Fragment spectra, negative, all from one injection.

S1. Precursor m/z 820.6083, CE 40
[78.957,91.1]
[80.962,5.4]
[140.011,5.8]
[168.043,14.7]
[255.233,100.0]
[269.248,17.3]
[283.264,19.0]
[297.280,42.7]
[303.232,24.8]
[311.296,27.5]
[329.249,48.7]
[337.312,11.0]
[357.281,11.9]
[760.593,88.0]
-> Ion C44H87NO10P-, likely [M+HCOO]- of C43H86NO8P; structure open. Likely class: Glycerophospholipids. Estimated probability 0.97. Eluted at 791 s.
Assigned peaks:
168.043 = C4H11NO4P-
255.233 = C16H31O2-
269.248 = C17H33O2-
283.264 = C18H35O2-
297.280 = C19H37O2-
303.232 = C20H31O2-
311.296 = C20H39O2-
329.249 = C22H33O2-
337.312 = C22H41O2-
357.281 = C24H37O2-

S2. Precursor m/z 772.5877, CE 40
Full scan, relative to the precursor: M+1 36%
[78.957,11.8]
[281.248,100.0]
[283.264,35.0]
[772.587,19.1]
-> Ion C43H83NO8P-, likely [M-H]- of C43H84NO8P; structure open. Likely class: Glycerophospholipids. Estimated probability 0.99. Eluted at 736 s.
Chance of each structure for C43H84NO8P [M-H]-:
PE-NMe2(18:1(11Z)/18:0), CCCCCCC=CCCCCCCCCCC(=O)OCC(COP(=O)(O)OCCN(C)C)OC(=O)CCCCCCCCCCCCCCCCC: 7%
CCCCCCCCC=CCCCCCCCC(=O)OC(COC(=O)CCCCCCCCCCCCCCCCC)COP(=O)([O-])OC[N+](C)(C)C: 4%
none of these: 89%
Assigned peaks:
281.248 = C18H33O2-
283.264 = C18H35O2-
772.587 = C43H83NO8P- precursor

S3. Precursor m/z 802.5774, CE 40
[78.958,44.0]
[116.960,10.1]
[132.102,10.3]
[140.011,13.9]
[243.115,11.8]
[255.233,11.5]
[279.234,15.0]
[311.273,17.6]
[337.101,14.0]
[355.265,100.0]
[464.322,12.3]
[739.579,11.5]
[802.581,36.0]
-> Ion C47H81NO7P-, likely [M-H]- of C47H82NO7P; structure open. Estimated probability 0.91. Eluted at 768 s.
Assigned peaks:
132.102 = C6H14NO2-
140.011 = C6H4O4-•
243.115 = C12H20O3P-
255.233 = C16H31O2-
355.265 = C24H35O2-
802.581 = C47H81NO7P- precursor

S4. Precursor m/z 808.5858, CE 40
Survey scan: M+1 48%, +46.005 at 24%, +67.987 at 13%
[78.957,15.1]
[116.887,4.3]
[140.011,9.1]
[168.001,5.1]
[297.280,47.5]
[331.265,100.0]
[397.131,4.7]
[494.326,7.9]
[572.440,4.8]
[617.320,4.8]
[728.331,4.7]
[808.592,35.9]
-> PE 19:0_22:4, C46H84NO8P, [M-H]-; phosphatidylethanolamine by its class-specific fragments. Eluted at 797 s.
Assigned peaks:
140.011 = C2H7NO4P-
297.280 = C19H37O2-
331.265 = C22H35O2-
494.326 = C24H49NO7P-
808.592 = C46H83NO8P- precursor

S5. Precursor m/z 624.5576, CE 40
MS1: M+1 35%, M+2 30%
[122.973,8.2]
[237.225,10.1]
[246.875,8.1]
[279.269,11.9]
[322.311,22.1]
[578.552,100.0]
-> The ion is C38H74NO5-. Estimated probability 1.00. Eluted at 796 s.
Assigned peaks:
279.269 = C19H35O-
322.311 = C21H40NO-
578.552 = C37H72NO3- loss of CH2O2

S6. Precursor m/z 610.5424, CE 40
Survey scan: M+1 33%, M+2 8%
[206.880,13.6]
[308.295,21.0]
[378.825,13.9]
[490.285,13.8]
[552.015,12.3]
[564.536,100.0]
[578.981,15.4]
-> The ion is C37H72NO5-. Estimated probability 0.97. Eluted at 753 s.
Assigned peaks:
308.295 = C20H38NO-
564.536 = C36H70NO3- loss of CH2O2

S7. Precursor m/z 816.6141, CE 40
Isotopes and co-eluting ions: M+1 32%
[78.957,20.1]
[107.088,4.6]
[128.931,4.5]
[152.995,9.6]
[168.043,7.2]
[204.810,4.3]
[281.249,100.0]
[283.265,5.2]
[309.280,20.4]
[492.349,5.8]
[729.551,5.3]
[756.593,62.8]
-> Ion C45H87NO9P-, likely [M+HCOO]- of C44H86NO7P; structure open. Estimated probability 0.95. Eluted at 794 s.
Assigned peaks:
152.995 = C3H6O5P-
168.043 = C4H11NO4P-
281.249 = C18H33O2-
309.280 = C20H37O2-

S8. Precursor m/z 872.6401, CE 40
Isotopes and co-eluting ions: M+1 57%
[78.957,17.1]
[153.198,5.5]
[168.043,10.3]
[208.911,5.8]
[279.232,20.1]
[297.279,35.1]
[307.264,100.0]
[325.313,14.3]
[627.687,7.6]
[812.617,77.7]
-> Lipid: PC 39:2 (C47H90NO8P, [M+HCOO]-). Eluted at 802 s.
Assigned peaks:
168.043 = C4H11NO4P-
279.232 = C18H31O2-
297.279 = C19H37O2-
307.264 = C20H35O2-
812.617 = C46H87NO8P- loss of C2H4O2

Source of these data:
Species: Mus musculus
MS platform: Thermo Q Exactive Plus Orbitrap
Preparation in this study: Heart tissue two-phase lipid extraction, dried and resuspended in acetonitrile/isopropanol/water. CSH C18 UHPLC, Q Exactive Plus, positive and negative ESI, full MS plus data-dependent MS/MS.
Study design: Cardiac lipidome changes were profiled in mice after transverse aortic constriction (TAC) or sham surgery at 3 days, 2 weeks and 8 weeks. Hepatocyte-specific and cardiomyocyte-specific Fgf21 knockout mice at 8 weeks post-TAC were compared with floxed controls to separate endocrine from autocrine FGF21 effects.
Method: negative ion mode, reversed phase C18
Treatment: transverse aortic constriction
Material: heart
Time: 2 weeks post-surgery
Genotype: Fgf21 floxed control (wild type)
Study: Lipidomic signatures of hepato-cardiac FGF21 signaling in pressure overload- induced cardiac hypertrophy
